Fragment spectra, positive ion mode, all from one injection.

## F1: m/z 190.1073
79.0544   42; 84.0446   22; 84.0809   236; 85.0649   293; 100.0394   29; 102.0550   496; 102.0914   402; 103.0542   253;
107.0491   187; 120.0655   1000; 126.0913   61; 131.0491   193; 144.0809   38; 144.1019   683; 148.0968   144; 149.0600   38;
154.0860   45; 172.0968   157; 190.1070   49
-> Composition C8H16NO4+; not identified further. Likely class: Carboxylic acids and derivatives. Confidence 1.00. Retention time: 0.5 min.
Annotated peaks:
  79.0544: C6H7+ loss of C2H9NO4
  84.0809: C5H10N+ loss of C3H6O4
  85.0649: C5H9O+ loss of C3H7NO3
  102.0550: C4H8NO2+ loss of C4H8O2
  102.0914: C5H12NO+ loss of C3H4O3
  107.0491: C7H7O+ loss of CH9NO3
  120.0655: C4H10NO3+ loss of C4H6O
  126.0913: C7H12NO+ loss of CH2O2 + H2O
  144.1019: C7H14NO2+ loss of CH2O2
  148.0968: C6H14NO3+ loss of C2H2O
  154.0860: C8H12NO2+ loss of 2 H2O
  172.0968: C8H14NO3+ loss of H2O
  190.1070: precursor

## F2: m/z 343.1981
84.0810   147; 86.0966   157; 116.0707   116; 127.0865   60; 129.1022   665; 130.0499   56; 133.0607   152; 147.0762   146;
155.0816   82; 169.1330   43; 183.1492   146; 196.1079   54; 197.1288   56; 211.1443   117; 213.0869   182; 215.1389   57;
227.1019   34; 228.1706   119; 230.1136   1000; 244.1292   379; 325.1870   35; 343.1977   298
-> C15H27N4O5+; most likely C15H26N4O5 as [M+H]+. No structure assigned. Confidence 1.00. Retention time: 0.5 min.
Annotated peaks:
  84.0810: C5H10N+
  86.0966: C5H12N+
  116.0707: C5H10NO2+
  127.0865: C6H11N2O+
  129.1022: C6H13N2O+
  130.0499: C5H8NO3+
  133.0607: C4H9N2O3+
  147.0762: C5H11N2O3+ loss of C10H16N2O2
  155.0816: C7H11N2O2+ loss of C8H16N2O3
  169.1330: C9H17N2O+ loss of C6H10N2O4
  183.1492: C10H19N2O+ loss of C5H8N2O4
  196.1079: C9H14N3O2+ loss of C6H13NO3
  197.1288: C10H17N2O2+ loss of C5H10N2O3
  211.1443: C11H19N2O2+ loss of C4H8N2O3
  213.0869: C9H13N2O4+ loss of C6H14N2O
  215.1389: C10H19N2O3+ loss of C5H8N2O2
  228.1706: C11H22N3O2+ loss of C4H5NO3
  230.1136: C9H16N3O4+ loss of C6H11NO
  244.1292: C10H18N3O4+ loss of C5H9NO
  343.1977: precursor

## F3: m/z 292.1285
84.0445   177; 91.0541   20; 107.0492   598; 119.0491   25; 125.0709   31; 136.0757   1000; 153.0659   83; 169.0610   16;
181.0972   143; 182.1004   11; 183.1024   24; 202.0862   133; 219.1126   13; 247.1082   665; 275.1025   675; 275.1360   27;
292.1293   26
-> Composition C14H18N3O4+; not identified further. Likely class: Carboxylic acids and derivatives. Confidence 1.00. Retention time: 0.5 min.
Chance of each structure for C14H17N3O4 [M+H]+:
  NC(=O)CCC1NC(=O)C(Cc2ccc(O)cc2)NC1=O (in silico) 0.12
  not listed 0.88
Annotated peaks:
  84.0445: C4H6NO+
  107.0492: C7H7O+ loss of C7H11N3O3
  136.0757: C8H10NO+ loss of C6H8N2O3
  153.0659: C7H9N2O2+ loss of C7H9NO2
  181.0972: C9H13N2O2+ loss of C5H5NO2
  202.0862: C12H12NO2+ loss of C2H6N2O2
  247.1082: C13H15N2O3+ loss of CH3NO
  275.1025: C14H15N2O4+ loss of NH3
  292.1293: precursor

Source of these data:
The study covers: Pseudomonas, Bacillus
Acquired on: Q Exactive
Medium: LB
Time: 96 hours
Title: Pseud Bac timecourse
